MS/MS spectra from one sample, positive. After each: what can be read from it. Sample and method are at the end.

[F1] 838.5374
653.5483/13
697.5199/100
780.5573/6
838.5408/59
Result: phosphatidylethanolamine; PE 44:11; C49H76NO8P; [M+H]+. It comes off at 357 s.

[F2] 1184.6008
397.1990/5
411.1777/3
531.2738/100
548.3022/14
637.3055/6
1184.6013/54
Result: Unassigned. It comes off at 157 s.

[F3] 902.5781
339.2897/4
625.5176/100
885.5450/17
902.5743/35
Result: Peaks explained: 885.5450 C47H82O13P+, 339.2897 C21H39O3+. Likely formula C47H81O13P ([M+NH4]+, ion C47H85NO13P+). (p = 1.00). It comes off at 322 s.

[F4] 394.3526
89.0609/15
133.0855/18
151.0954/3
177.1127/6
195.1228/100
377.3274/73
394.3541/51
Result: Peaks explained: 377.3274 C21H45O5+, 195.1228 C8H19O5+. Likely formula C21H44O5 ([M+NH4]+, ion C21H48NO5+). (p = 0.95). It comes off at 130 s.
Chance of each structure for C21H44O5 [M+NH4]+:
  2-[2-[2-(2-tridecoxyethoxy)ethoxy]ethoxy]ethanol, CCCCCCCCCCCCCOCCOCCOCCOCCO (26%)
  2-[2-[2-[2-(11-methyldodecoxy)ethoxy]ethoxy]ethoxy]ethanol, CC(C)CCCCCCCCCCOCCOCCOCCOCCO (3%)
  something else (71%)

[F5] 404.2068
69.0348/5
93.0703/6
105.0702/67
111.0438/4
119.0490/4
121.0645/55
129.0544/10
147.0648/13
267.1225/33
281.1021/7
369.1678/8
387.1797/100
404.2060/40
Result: Fragment formulas: 387.1797 C22H27O6+, 267.1225 C14H19O5+, 121.0645 C8H9O+, 105.0702 C8H9+. Likely formula C22H26O6 ([M+NH4]+, ion C22H30NO6+). (p = 0.99). It comes off at 29 s.
Chance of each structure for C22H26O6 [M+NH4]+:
  Cc1ccc(C2OC3COC(c4ccc(C)cc4)OC3C(C(O)CO)O2)cc1 (47%)
  Cc1cccc(C2OC3COC(c4cccc(C)c4)OC3C(C(O)CO)O2)c1 (6%)
  Cc1ccccc1C1OC2COC(c3ccccc3C)OC2C(C(O)CO)O1 (5%)
  Cc1ccc(C2OCC(C3OC(c4ccc(C)cc4)OC3C(O)CO)O2)cc1 (4%)
  something else (38%)

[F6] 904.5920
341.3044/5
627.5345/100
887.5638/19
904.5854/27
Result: Likely formula C47H83O13P ([M+NH4]+, ion C47H87NO13P+). Likely class: Glycerophospholipids. (p = 0.99). It comes off at 355 s.

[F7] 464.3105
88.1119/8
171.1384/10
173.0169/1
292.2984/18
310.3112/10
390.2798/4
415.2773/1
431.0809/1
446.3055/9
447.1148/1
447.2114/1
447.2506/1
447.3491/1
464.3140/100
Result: [M+H]+ of LPE O-18:2, C23H46NO6P. (p = 0.91). It comes off at 127 s.

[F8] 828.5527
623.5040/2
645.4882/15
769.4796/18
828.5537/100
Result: Likely formula C46H80NO8P ([M+Na]+, ion C46H80NNaO8P+). (p = 0.92). It comes off at 368 s.

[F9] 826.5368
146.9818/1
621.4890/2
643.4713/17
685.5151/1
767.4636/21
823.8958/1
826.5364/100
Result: Peaks explained: 767.4636 C43H69NaO8P+, 621.4890 C41H65O4+. Likely formula C46H78NO8P ([M+Na]+, ion C46H78NNaO8P+). (p = 0.97). It comes off at 339 s.

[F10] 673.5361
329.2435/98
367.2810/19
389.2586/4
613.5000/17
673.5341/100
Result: Not annotated. It comes off at 195 s.

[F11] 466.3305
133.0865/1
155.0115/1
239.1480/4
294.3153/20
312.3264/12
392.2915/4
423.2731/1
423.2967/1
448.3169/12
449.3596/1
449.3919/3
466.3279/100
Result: Fragments: 448.3169 C23H47NO5P+, 392.2915 C20H43NO4P+, 312.3264 C20H42NO+, 294.3153 C20H40N+. Likely formula C23H48NO6P ([M+H]+, ion C23H49NO6P+). (p = 0.96). It comes off at 177 s.

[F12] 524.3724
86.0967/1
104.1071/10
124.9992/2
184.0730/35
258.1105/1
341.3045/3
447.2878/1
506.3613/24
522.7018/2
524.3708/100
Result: Fragments: 506.3613 C26H53NO6P+, 184.0730 C5H15NO4P+. Level 3: LPC 18:0 | C26H54NO7P | [M+H]+. It comes off at 145 s.

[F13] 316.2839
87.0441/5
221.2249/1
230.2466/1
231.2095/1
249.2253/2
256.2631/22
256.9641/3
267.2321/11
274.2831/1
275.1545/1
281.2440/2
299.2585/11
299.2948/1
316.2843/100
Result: Ion formula C18H38NO3+; adduct and structure open. (p = 1.00). It comes off at 120 s.
Chance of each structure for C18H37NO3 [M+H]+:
  2-[dodecyl(2-hydroxyethyl)amino]ethyl acetate, CCCCCCCCCCCCN(CCO)CCOC(C)=O (26%)
  something else (74%)

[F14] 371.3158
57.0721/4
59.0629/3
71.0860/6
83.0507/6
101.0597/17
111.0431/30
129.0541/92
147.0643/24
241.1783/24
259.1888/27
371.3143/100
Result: Fragment formulas: 259.1888 C14H27O4+, 241.1783 C14H25O3+, 129.0541 C6H9O3+, 111.0431 C6H7O2+. [M+H]+ of Di(2-ethylhexyl) adipate (C22H42O4); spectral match. CCCCC(CC)COC(=O)CCCCC(=O)OCC(CC)CCCC. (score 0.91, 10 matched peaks). It comes off at 250 s.

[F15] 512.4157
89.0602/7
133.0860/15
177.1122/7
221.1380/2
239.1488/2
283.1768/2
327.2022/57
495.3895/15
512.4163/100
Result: Fragment formulas: 327.2022 C14H31O8+, 133.0860 C6H13O3+. Likely formula C26H54O8 ([M+NH4]+, ion C26H58NO8+). (p = 0.97). It comes off at 98 s.
Chance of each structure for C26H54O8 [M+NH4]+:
  Dodecylheptaglycol, CCCCCCCCCCCCOCCOCCOCCOCCOCCOCCOCCO (18%)
  CCCCCCCCCCC(C)OCCOCCOCCOCCOCCOCCOCCO (in silico) (7%)
  CCCCCCCC(CCCC)OCCOCCOCCOCCOCCOCCOCCO (6%)
  something else (69%)

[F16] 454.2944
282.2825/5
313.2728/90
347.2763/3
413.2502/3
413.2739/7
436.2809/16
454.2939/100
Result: Level 3: LPE 16:0 | C21H44NO7P | [M+H]+. Branching and the place of the chain on the backbone are not determined. It comes off at 95 s.

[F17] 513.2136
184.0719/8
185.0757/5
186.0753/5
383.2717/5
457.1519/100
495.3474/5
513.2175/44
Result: Unknown. It comes off at 116 s.

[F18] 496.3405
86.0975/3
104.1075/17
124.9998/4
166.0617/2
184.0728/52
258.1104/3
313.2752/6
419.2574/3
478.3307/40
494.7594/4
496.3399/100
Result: Main product ions: 478.3307 C24H49NO6P+, 184.0728 C5H15NO4P+, 104.1075 C5H14NO+. Level 3: LPC 16:0 | C24H50NO7P | [M+H]+. It comes off at 98 s.

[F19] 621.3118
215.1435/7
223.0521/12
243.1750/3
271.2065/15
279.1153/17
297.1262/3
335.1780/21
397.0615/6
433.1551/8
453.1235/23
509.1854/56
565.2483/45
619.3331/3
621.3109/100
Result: Peaks explained: 565.2483 C29H43O7P2+, 509.1854 C25H35O7P2+, 453.1235 C21H27O7P2+, 271.2065 C19H27O+. Likely formula C33H50O7P2 ([M+H]+, ion C33H51O7P2+). (p = 0.95). It comes off at 284 s.
Chance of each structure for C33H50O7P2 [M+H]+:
  CC(C)(C)c1ccc(OP2OCC3(CO2)COP(=O)(Oc2ccc(C(C)(C)C)cc2C(C)(C)C)OC3)c(C(C)(C)C)c1 (30%)
  CC(C)(C)c1ccc(OP2(=O)OCC3(CO2)COP(=O)(c2ccc(C(C)(C)C)cc2C(C)(C)C)OC3)c(C(C)(C)C)c1 (in silico) (4%)
  something else (66%)

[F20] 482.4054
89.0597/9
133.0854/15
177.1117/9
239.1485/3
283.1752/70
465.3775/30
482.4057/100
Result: Fragments: 465.3775 C25H53O7+, 283.1752 C12H27O7+. Likely formula C25H52O7 ([M+NH4]+, ion C25H56NO7+). Likely class: Organooxygen compounds. (p = 0.94). It comes off at 128 s.
Chance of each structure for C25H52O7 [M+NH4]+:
  CCCCCCCCCCCCCOCCOCCOCCOCCOCCOCCO (22%)
  CCCCCCCCCCCC(C)OCCOCCOCCOCCOCCOCCO (in silico) (10%)
  something else (68%)

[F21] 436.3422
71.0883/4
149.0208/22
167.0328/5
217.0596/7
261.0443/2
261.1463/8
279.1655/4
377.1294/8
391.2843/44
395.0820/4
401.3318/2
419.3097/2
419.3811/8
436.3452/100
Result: Not annotated. It comes off at 205 s.

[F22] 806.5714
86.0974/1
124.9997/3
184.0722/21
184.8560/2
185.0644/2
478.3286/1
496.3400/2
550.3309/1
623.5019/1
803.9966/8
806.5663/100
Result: Fragments: 550.3309 C30H49NO6P+, 184.0722 C5H15NO4P+, 124.9997 C2H6O4P+, 86.0974 C5H12N+. Level 3: PC 38:6 | C46H80NO8P | [M+H]+. Only the total of carbons and double bonds is known. It comes off at 370 s.

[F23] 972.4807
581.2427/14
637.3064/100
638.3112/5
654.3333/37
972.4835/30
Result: No confident match or formula. It comes off at 157 s.

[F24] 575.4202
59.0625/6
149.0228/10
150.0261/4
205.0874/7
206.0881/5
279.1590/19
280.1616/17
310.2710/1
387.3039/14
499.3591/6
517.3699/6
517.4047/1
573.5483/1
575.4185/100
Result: Unknown. It comes off at 188 s.

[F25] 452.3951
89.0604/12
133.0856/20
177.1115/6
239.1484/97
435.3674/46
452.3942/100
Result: Fragments: 435.3674 C24H51O6+, 239.1484 C10H23O6+. Likely formula C24H50O6 ([M+NH4]+, ion C24H54NO6+). Likely class: Organooxygen compounds. (p = 0.98). It comes off at 149 s.
Chance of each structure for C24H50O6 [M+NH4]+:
  CCCCCCCCCCCCCCOCCOCCOCCOCCOCCO (43%)
  CCCCCCCCCCCCC(C)OCCOCCOCCOCCOCCO (in silico) (5%)
  something else (52%)

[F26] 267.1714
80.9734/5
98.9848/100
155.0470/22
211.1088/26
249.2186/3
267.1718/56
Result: [M+H]+ of C12H27O4P: Tributyl phosphate, CCCCOP(=O)(OCCCC)OCCCC. Likely class: Organic phosphoric acids and derivatives. (p = 0.92). It comes off at 68 s.
Chance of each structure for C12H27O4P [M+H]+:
  Tributyl phosphate, CCCCOP(=O)(OCCCC)OCCCC (92%)
  something else (8%)

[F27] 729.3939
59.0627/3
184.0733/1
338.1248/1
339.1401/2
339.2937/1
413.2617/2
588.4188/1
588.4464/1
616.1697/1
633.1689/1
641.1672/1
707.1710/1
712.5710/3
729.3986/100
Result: Unassigned. It comes off at 221 s.

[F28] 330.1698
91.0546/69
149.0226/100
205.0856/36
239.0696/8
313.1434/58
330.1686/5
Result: [M+NH4]+ of C19H20O4: Benzyl butyl phthalate, CCCCOC(=O)c1ccccc1C(=O)OCc1ccccc1, or an isomer much like it. (p = 0.99). It comes off at 64 s.
Chance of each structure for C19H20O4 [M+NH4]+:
  Benzyl butyl phthalate, CCCCOC(=O)c1ccccc1C(=O)OCc1ccccc1 (99%)
  something else (1%)

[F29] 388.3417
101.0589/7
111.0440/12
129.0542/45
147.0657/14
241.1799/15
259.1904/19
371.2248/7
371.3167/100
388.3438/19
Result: Main product ions: 371.3167 C22H43O4+, 129.0542 C6H9O3+. Ion formula C22H46NO4+; adduct and structure open. Likely class: Fatty Acyls. (p = 1.00). It comes off at 238 s.

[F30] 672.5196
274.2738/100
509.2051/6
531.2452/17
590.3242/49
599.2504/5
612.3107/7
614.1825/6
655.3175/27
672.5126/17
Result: Unassigned. It comes off at 70 s.

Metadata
Source: Mus musculus
Method: positive mode
Genotype: wild type
Material: tibialis anterior skeletal muscle
Title: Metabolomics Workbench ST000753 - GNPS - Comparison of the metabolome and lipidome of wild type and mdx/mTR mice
Keywords: Metabolomics Workbench, ST000753, MS analysis
